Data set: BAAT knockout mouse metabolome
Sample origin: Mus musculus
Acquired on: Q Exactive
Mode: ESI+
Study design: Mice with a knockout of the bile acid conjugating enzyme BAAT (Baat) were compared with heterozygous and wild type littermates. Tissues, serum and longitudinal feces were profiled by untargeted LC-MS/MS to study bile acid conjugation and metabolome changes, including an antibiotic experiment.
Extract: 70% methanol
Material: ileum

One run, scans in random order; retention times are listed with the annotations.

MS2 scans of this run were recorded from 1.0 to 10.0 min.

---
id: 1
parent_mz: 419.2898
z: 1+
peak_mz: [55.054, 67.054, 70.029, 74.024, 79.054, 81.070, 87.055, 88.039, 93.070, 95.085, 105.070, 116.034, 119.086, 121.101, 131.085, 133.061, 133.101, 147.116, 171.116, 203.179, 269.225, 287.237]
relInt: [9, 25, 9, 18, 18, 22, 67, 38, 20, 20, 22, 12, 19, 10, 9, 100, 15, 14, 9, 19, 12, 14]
ann: [null, null, null, null, "C6H7+", "C6H9+", "C3H7N2O+", "C3H6NO2+", "C7H9+", "C7H11+", "C8H9+", "C4H6NO3+", "C9H11+", "C9H13+", "C10H11+", "C4H9N2O3+", "C10H13+", "C11H15+", "C13H15+", "C15H23+", null, "C20H31O+"]
C24H38N2O4, [M+H]+: FA 20:4 amide of asparagine or an isomer (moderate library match). Class: N-acyl amide. Retention time: 7.7 min.

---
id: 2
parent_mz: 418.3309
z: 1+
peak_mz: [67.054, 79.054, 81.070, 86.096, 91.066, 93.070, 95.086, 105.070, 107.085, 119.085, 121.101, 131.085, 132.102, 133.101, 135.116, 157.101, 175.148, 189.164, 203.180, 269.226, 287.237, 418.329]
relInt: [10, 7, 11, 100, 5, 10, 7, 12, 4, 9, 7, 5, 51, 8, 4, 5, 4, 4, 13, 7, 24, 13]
ann: ["C5H7+", "C6H7+", "C6H9+", "C5H12N+", null, "C7H9+", "C7H11+", "C8H9+", "C8H11+", "C9H11+", "C9H13+", "C10H11+", "C6H14NO2+", "C10H13+", "C10H15+", "C12H13+", "C13H19+", "C14H21+", "C15H23+", "C20H29+", "C20H31O+", "precursor"]
Ion C26H44NO3+, likely [M+H]+ of C26H43NO3; structure open. Class: Carboxylic acids and derivatives. Confidence 0.96. Retention time: 8.6 min.

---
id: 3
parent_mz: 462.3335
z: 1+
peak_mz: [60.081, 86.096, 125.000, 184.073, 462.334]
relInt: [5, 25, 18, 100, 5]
ann: ["C3H10N+", "C5H12N+", "C2H6O4P+", "C5H15NO4P+", "precursor"]
The ion is C24H49NO5P+. Confidence 0.96. Retention time: 7.1 min.

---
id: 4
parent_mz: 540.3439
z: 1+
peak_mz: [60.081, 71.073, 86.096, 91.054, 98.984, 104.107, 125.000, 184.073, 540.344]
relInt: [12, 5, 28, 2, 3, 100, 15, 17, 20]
ann: ["C3H10N+", null, "C5H12N+", null, null, "C5H14NO+", "C2H6O4P+", "C5H15NO4P+", "precursor"]
The ion is C29H51NO6P+. Class: Glycerophospholipids. Confidence 0.96. Retention time: 7.2 min.

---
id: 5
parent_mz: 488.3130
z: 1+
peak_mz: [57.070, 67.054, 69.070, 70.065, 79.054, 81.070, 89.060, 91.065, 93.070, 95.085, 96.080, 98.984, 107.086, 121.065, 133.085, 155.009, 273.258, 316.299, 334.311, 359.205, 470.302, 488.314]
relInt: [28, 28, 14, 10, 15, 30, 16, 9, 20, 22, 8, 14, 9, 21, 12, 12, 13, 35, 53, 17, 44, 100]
ann: ["C4H9+", "C5H7+", "C5H9+", "C4H8N+", "C6H7+", "C6H9+", null, null, "C7H9+", "C7H11+", "C6H10N+", "H4O4P+", "C8H11+", "C8H9O+", null, "C3H8O5P+", "C20H33+", "C22H38N+", "C22H40NO+", null, "C25H45NO5P+", "precursor"]
Tentative composition C25H47NO6P+. Confidence 0.53. Retention time: 7.7 min.

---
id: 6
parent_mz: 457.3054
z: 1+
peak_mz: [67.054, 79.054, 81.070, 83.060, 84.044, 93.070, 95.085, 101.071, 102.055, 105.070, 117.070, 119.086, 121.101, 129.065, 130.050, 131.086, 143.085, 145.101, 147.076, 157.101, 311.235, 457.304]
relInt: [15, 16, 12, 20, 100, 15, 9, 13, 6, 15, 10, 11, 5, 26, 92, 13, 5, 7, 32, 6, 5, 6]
ann: ["C5H7+", "C6H7+", "C6H9+", "C4H7N2+", "C4H6NO+", "C7H9+", "C7H11+", "C4H9N2O+", "C4H8NO2+", "C8H9+", "C9H9+", "C9H11+", "C9H13+", "C5H9N2O2+", "C5H8NO3+", "C10H11+", "C11H11+", "C11H13+", "C5H11N2O3+", "C12H13+", null, "precursor"]
Ion C27H41N2O4+, likely [M+H]+ of C27H40N2O4; structure open. Class: Carboxylic acids and derivatives. Confidence 0.93. Retention time: 7.6 min.

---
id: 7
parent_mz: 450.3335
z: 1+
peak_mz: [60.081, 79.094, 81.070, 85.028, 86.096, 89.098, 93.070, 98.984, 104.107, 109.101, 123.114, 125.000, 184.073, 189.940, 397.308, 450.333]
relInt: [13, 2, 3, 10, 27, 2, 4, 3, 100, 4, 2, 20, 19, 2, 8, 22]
ann: ["C3H10N+", null, null, "C4H5O2+", "C5H12N+", null, null, null, "C5H14NO+", null, null, "C2H6O4P+", "C5H15NO4P+", null, "C20H46O5P+", "precursor"]
The ion is C23H49NO5P+. Class: Glycerophospholipids. Confidence 0.99. Retention time: 7.2 min.

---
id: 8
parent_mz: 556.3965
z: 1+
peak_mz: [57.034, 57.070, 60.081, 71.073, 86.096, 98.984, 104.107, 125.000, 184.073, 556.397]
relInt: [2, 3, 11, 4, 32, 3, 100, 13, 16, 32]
ann: [null, null, "C3H10N+", null, "C5H12N+", null, "C5H14NO+", "C2H6O4P+", "C5H15NO4P+", "precursor"]
The ion is C27H59NO8P+. Another ion of the same compound would help confirm this. Confidence 0.92. Retention time: 7.9 min.

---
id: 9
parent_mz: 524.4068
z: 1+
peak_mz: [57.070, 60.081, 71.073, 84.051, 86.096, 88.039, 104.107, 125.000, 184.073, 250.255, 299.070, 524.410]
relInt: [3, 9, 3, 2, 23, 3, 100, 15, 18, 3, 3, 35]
ann: [null, "C3H10N+", null, null, "C5H12N+", null, "C5H14NO+", "C2H6O4P+", "C5H15NO4P+", null, null, "precursor"]
The ion is C27H59NO6P+. Class: Glycerophospholipids. Confidence 1.00. Retention time: 8.7 min.

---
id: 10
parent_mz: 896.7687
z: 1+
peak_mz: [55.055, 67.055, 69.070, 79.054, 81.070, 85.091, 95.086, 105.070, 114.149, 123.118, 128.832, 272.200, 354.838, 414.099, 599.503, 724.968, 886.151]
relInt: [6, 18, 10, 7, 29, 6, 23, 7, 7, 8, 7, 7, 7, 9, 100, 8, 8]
ann: ["C4H7+", "C5H7+", "C5H9+", "C6H7+", "C6H9+", null, "C7H11+", "C8H9+", null, "C9H15+", null, "C18H26NO+", null, null, "C39H67O4+", null, null]
Level 3: TG 54:6 | C57H98O6 | [M+NH4]+. Retention time: 9.8 min.

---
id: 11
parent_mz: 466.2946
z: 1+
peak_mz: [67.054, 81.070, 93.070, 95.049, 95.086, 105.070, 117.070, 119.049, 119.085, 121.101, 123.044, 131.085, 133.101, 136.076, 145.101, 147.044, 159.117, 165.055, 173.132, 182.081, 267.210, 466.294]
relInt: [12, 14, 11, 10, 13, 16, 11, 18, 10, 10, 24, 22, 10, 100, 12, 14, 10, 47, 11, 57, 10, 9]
ann: [null, "C6H9+", "C7H9+", "C6H7O+", "C7H11+", "C8H9+", "C9H9+", "C8H7O+", "C9H11+", "C9H13+", "C7H7O2+", "C10H11+", "C10H13+", "C8H10NO+", "C11H13+", "C9H7O2+", "C12H15+", "C9H9O3+", "C13H17+", "C9H12NO3+", "C20H27+", "precursor"]
Level 3: C29H39NO4 | [M+H]+ | FA 20:5 amide of tyrosine or isomer. Class: N-acyl amide. Retention time: 7.7 min.

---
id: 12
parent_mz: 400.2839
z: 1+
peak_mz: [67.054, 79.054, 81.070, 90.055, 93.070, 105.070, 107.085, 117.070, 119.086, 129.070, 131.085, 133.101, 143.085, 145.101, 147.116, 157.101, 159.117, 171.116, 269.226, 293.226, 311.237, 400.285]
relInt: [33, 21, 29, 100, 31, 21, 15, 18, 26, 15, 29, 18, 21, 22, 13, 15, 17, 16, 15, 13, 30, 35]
ann: ["C5H7+", "C6H7+", "C6H9+", "C3H8NO2+", "C7H9+", "C8H9+", "C8H11+", "C9H9+", "C9H11+", "C10H9+", "C10H11+", "C10H13+", "C11H11+", "C11H13+", "C11H15+", "C12H13+", "C12H15+", "C13H15+", "C20H29+", "C22H29+", "C22H31O+", "precursor"]
The ion is C25H38NO3+. Class: Carboxylic acids and derivatives. Confidence 1.00. Retention time: 8.1 min.

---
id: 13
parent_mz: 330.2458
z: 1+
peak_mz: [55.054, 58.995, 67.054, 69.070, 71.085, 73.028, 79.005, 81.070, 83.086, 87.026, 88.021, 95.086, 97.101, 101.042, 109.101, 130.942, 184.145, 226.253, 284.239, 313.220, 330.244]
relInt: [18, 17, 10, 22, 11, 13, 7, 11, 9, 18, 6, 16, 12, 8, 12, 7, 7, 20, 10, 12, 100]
ann: ["C4H7+", "C2H3S+", "C5H7+", "C5H9+", "C5H11+", "C3H5O2+", null, "C6H9+", "C6H11+", "C4H7S+", "C3H6NS+", "C7H11+", "C7H13+", "C5H9S+", "C8H13+", null, null, "C15H32N+", null, "C18H33O2S+", "precursor"]
Ion C18H36NO2S+, likely [M+H]+ of C18H35NO2S; structure open. Class: Carboxylic acids and derivatives. Confidence 0.93. Retention time: 8.2 min.
Chance of each structure for C18H35NO2S [M+H]+: 21% CCCCCCCCCCCCCCC1NC(C(=O)O)CS1 (in silico); 79% none of these

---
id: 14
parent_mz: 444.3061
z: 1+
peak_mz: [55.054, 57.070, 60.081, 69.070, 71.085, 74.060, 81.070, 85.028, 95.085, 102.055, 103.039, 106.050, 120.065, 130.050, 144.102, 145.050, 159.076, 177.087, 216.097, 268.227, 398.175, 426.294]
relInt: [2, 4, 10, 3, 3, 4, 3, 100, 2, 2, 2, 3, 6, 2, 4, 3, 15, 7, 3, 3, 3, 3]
ann: [null, "C4H9+", "C3H10N+", null, null, null, null, "C4H5O2+", null, null, null, null, "C4H10NO3+", null, "C7H14NO2+", null, "C6H11N2O3+", "C6H13N2O4+", null, null, null, null]
Ion C22H42N3O6+, likely [M+H]+ of C22H41N3O6; structure open. Confidence 0.77. Retention time: 7.2 min.
Chance of each structure for C22H41N3O6 [M+H]+: 8% CCCCCCCCCCCCCC(=O)NCC(=O)NCC(=O)NC(C(=O)O)C(C)O (in silico); 3% CCCCCCCCCCCCCC(=O)NCC(=O)NC(C)C(=O)NC(CO)C(=O)O (in silico); 89% none of these
